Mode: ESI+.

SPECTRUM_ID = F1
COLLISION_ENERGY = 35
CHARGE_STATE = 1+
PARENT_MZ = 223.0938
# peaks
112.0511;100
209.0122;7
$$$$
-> The ion is C8H11N6O2+. Confidence 1.00. Eluted at 47 s.
Assigned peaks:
- 112.0511 C4H6N3O+

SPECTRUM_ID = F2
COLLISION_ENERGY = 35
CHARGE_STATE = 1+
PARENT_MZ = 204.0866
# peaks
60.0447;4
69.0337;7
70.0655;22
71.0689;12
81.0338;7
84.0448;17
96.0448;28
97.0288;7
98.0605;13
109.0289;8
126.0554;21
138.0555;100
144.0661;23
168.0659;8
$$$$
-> The ion is C8H14NO5+. Confidence 1.00. Eluted at 48 s.
Assigned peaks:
- 168.0659 C8H10NO3+
- 144.0661 C6H10NO3+
- 138.0555 C7H8NO2+
- 126.0554 C6H8NO2+
- 109.0289 C6H5O2+
- 98.0605 C5H8NO+
- 97.0288 C5H5O2+
- 96.0448 C5H6NO+
- 84.0448 C4H6NO+
- 81.0338 C5H5O+
- 70.0655 C4H8N+
- 69.0337 C4H5O+
- 60.0447 C2H6NO+

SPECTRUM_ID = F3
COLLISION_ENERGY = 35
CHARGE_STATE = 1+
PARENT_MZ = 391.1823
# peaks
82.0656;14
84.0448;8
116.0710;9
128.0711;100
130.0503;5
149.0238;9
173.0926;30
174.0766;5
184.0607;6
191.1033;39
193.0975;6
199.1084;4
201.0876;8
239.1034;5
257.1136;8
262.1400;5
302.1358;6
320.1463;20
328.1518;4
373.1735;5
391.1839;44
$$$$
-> Ion C15H27N4O8+, likely [M+H]+ of C15H26N4O8; structure open. Confidence 0.99. Eluted at 48 s.
Structure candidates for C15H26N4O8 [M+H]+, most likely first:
- 48% alanyl-gamma-glutamyl-meso-diaminopimelic acid, CC(N)C(=O)NC(CCC(=O)NC(CCCC(N)C(=O)O)C(=O)O)C(=O)O
- 7% CC(NC(=O)C(CCCC(N)C(=O)O)NC(=O)CCC(N)C(=O)O)C(=O)O
- 45% something else
Assigned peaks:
- 391.1839 precursor
- 373.1735 C15H25N4O7+
- 328.1518 C14H22N3O6+
- 320.1463 C12H22N3O7+
- 302.1358 C12H20N3O6+
- 262.1400 C10H20N3O5+
- 257.1136 C11H17N2O5+
- 239.1034 C11H15N2O4+
- 201.0876 C8H13N2O4+
- 199.1084 C9H15N2O3+
- 193.0975 C10H13N2O2+
- 191.1033 C7H15N2O4+
- 184.0607 C8H10NO4+
- 174.0766 C7H12NO4+
- 173.0926 C7H13N2O3+
- 149.0238 C8H5O3+
- 130.0503 C5H8NO3+
- 128.0711 C6H10NO2+
- 116.0710 C5H10NO2+
- 84.0448 C4H6NO+
- 82.0656 C5H8N+

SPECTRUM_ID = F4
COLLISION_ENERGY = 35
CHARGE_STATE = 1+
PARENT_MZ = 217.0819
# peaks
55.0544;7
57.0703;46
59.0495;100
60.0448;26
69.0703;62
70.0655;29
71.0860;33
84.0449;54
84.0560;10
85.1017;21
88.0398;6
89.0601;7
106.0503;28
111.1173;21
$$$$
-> The ion is C8H13N2O5+. Confidence 0.96. Eluted at 50 s.
Assigned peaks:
- 106.0503 C3H8NO3+
- 89.0601 C4H9O2+
- 88.0398 C3H6NO2+
- 85.1017 C6H13+
- 84.0449 C4H6NO+
- 71.0860 C5H11+
- 70.0655 C4H8N+
- 69.0703 C5H9+
- 60.0448 C2H6NO+
- 59.0495 C3H7O+
- 57.0703 C4H9+
- 55.0544 C4H7+

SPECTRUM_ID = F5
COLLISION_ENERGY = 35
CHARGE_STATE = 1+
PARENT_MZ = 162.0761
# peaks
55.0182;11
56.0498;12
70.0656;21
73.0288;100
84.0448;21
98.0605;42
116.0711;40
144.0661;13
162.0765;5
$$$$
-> The ion is C6H12NO4+. Confidence 0.99. Eluted at 51 s.
Assigned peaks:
- 162.0765 precursor
- 144.0661 C6H10NO3+
- 116.0711 C5H10NO2+
- 98.0605 C5H8NO+
- 84.0448 C4H6NO+
- 73.0288 C3H5O2+
- 70.0656 C4H8N+
- 56.0498 C3H6N+
- 55.0182 C3H3O+

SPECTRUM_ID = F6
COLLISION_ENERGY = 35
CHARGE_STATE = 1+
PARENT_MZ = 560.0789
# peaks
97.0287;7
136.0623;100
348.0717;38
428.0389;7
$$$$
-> [M+H]+ of C15H23N5O14P2: Adenosine 5'-diphosphoribose, Nc1ncnc2c1ncn2C1OC(COP(=O)(O)OP(=O)(O)OCC(O)C(O)C(O)C=O)C(O)C1O, or an isomer much like it. Confidence 1.00. Eluted at 51 s.
Structure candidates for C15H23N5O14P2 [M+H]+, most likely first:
- 13% Adenosine 5'-diphosphoribose, Nc1ncnc2c1ncn2C1OC(COP(=O)(O)OP(=O)(O)OCC2OC(O)C(O)C2O)C(O)C1O
- 87% something else
Assigned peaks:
- 428.0389 C10H16N5O10P2+
- 136.0623 C5H6N5+
- 97.0287 C5H5O2+

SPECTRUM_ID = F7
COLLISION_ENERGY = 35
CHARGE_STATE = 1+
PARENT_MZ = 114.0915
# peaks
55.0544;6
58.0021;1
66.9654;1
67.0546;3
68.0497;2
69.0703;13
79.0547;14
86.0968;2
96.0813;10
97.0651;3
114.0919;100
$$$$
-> The ion is C6H12NO+. Confidence 1.00. Eluted at 55 s.
Assigned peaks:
- 114.0919 precursor
- 97.0651 C6H9O+
- 96.0813 C6H10N+
- 86.0968 C5H12N+
- 79.0547 C6H7+
- 69.0703 C5H9+
- 68.0497 C4H6N+
- 67.0546 C5H7+
- 55.0544 C4H7+

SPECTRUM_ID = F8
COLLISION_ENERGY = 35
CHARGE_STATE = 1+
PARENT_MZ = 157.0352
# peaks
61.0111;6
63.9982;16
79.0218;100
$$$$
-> The ion is C4H13O2S2+. Confidence 0.98. Eluted at 62 s.
Assigned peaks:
- 79.0218 C2H7OS+
- 61.0111 C2H5S+

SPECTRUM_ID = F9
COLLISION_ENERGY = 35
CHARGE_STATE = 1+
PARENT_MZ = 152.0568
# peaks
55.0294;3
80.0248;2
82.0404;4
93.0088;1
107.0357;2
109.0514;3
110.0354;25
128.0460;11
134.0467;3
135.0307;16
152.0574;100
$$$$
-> Level 2: guanine | C5H5N5O | [M+H]+ | Nc1nc2nc[nH]c2c(=O)[nH]1. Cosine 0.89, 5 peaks. Eluted at 67 s.
Assigned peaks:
- 152.0574 precursor
- 135.0307 C5H3N4O+
- 134.0467 C5H4N5+
- 110.0354 C4H4N3O+
- 109.0514 C4H5N4+

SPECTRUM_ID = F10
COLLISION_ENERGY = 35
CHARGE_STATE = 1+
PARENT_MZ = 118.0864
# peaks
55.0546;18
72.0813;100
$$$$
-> The ion is C5H12NO2+. Likely class: Carboxylic acids and derivatives. Confidence 1.00. Eluted at 67 s.
Assigned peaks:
- 72.0813 C4H10N+
- 55.0546 C4H7+

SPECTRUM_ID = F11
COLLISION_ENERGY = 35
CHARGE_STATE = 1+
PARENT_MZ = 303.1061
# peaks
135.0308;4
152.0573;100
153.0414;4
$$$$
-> The ion is C10H11N10O2+. Likely class: Imidazopyrimidines. Confidence 0.92. Eluted at 70 s.
Assigned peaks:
- 153.0414 C5H5N4O2+
- 152.0573 C5H6N5O+
- 135.0308 C5H3N4O+

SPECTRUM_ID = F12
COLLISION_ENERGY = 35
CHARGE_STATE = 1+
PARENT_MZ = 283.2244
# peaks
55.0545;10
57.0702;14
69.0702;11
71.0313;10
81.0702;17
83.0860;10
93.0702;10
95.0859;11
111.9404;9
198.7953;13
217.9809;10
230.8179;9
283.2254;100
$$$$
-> Ion C15H32NaO3+, likely [M+Na]+ of C15H32O3; structure open. Another ion of the same compound would help confirm this. Confidence 0.90. Eluted at 84 s.
Assigned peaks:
- 283.2254 precursor
- 95.0859 C7H11+
- 93.0702 C7H9+
- 83.0860 C6H11+
- 81.0702 C6H9+
- 69.0702 C5H9+
- 57.0702 C4H9+
- 55.0545 C4H7+

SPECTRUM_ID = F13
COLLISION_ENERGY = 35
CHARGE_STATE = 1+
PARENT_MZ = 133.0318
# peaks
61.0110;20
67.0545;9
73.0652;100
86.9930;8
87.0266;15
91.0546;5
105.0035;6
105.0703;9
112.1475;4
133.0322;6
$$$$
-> The ion is C5H9O2S+. Confidence 0.99. Eluted at 85 s.
Structure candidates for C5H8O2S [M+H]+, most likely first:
- 6% C=CCOC(=O)SC (in silico)
- 5% 4,4-dimethyl-1,3-oxathiolan-2-one, CC1(C)COC(=O)S1
- 89% something else
Assigned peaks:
- 133.0322 precursor
- 87.0266 C4H7S+
- 73.0652 C4H9O+
- 67.0545 C5H7+
- 61.0110 C2H5S+

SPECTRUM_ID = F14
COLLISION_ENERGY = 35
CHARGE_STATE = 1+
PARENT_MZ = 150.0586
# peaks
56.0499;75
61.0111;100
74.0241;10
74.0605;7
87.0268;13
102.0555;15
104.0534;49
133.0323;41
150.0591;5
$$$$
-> Methionine, C5H11NO2S, [M+H]+, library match (level 2). SMILES O=C(O)C(N)CCSC. Eluted at 86 s.
Assigned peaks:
- 150.0591 precursor
- 133.0323 C5H9O2S+
- 104.0534 C4H10NS+
- 102.0555 C4H8NO2+
- 87.0268 C4H7S+
- 74.0605 C3H8NO+
- 74.0241 C2H4NO2+
- 61.0111 C2H5S+
- 56.0499 C3H6N+

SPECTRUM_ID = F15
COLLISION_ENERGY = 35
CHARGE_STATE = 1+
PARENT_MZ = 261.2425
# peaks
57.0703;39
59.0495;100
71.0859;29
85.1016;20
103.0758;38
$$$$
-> Ion C15H33O3+, likely [M+H]+ of C15H32O3; structure open. Likely class: Organooxygen compounds. Confidence 0.97. Eluted at 87 s.
Structure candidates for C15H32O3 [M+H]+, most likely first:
- 45% 1-[2-(2-methoxyethoxy)ethoxy]decane, CCCCCCCCCCOCCOCCOC
- 55% something else
Assigned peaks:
- 103.0758 C5H11O2+
- 85.1016 C6H13+
- 71.0859 C5H11+
- 59.0495 C3H7O+
- 57.0703 C4H9+

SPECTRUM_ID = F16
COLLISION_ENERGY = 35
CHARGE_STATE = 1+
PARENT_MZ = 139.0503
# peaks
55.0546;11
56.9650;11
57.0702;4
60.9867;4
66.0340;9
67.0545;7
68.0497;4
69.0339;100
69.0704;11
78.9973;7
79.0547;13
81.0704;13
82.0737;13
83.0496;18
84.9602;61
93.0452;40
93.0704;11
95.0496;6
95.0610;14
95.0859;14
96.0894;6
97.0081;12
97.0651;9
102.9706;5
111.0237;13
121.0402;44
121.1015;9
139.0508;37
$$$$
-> Ion C6H7N2O2+, likely [M+H]+ of C6H6N2O2; structure open. Confidence 0.96. Eluted at 87 s.
Structure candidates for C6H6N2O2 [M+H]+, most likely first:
- 44% Urocanic acid, O=C(O)C=Cc1cnc[nH]1
- 10% 2-(1H-pyrimidin-6-ylidene)acetic acid, O=C(O)C=C1C=CN=CN1
- 3% 2-cyanoethyl-isoxazolin-5-one, N#CCCC1=NOC(=O)C1
- 3% 1H-1,4-diazepine-7-carboxylic acid, O=C(O)C1=CC=NC=CN1
- 3% 3-imino-4H-pyridine-2-carboxylic acid, N=C1CC=CN=C1C(=O)O
- 37% something else
Assigned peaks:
- 139.0508 precursor
- 121.0402 C6H5N2O+
- 95.0610 C5H7N2+
- 93.0452 C5H5N2+
- 83.0496 C5H7O+
- 69.0339 C4H5O+
- 68.0497 C4H6N+
- 67.0545 C5H7+
- 66.0340 C4H4N+
- 55.0546 C4H7+

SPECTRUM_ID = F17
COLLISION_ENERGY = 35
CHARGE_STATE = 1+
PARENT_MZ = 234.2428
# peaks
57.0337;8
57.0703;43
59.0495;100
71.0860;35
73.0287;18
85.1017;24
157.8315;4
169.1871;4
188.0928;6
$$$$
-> Ion C13H32NO2+, likely [M+NH4]+ of C13H28O2; structure open. Confidence 0.92. Eluted at 91 s.
Assigned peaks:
- 85.1017 C6H13+
- 71.0860 C5H11+
- 59.0495 C3H7O+
- 57.0703 C4H9+
- 57.0337 C3H5O+

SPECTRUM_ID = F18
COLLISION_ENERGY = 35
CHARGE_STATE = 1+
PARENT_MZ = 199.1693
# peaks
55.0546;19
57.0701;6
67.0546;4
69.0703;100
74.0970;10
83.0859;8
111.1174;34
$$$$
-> The ion is C12H23O2+. Confidence 1.00. Eluted at 94 s.
Assigned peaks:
- 111.1174 C8H15+
- 83.0859 C6H11+
- 69.0703 C5H9+
- 67.0546 C5H7+
- 57.0701 C4H9+
- 55.0546 C4H7+

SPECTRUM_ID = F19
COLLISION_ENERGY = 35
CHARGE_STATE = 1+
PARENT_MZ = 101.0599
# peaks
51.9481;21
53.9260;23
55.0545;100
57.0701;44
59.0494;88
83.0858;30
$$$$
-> Ion C5H9O2+, likely [M+H]+ of C5H8O2; structure open. Confidence 0.96. Eluted at 98 s.
Structure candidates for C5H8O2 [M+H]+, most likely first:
- 9% 5-valerolactone, O=C1CCCCO1
- 8% 4-pentenoic acid, C=CCCC(=O)O
- 4% Gamma-Valerolactone, CC1CCC(=O)O1
- 3% CC1COC(=O)C1
- 76% something else
Assigned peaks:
- 59.0494 C3H7O+
- 57.0701 C4H9+
- 55.0545 C4H7+

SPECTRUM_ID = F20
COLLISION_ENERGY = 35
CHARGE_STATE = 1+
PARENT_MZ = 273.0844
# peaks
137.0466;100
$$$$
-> The ion is C10H9N8O2+. Confidence 0.98. Eluted at 99 s.
Assigned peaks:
- 137.0466 C5H5N4O+

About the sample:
Organism: Vibrio cholerae
Instrument: Thermo Fusion Orbitrap
Study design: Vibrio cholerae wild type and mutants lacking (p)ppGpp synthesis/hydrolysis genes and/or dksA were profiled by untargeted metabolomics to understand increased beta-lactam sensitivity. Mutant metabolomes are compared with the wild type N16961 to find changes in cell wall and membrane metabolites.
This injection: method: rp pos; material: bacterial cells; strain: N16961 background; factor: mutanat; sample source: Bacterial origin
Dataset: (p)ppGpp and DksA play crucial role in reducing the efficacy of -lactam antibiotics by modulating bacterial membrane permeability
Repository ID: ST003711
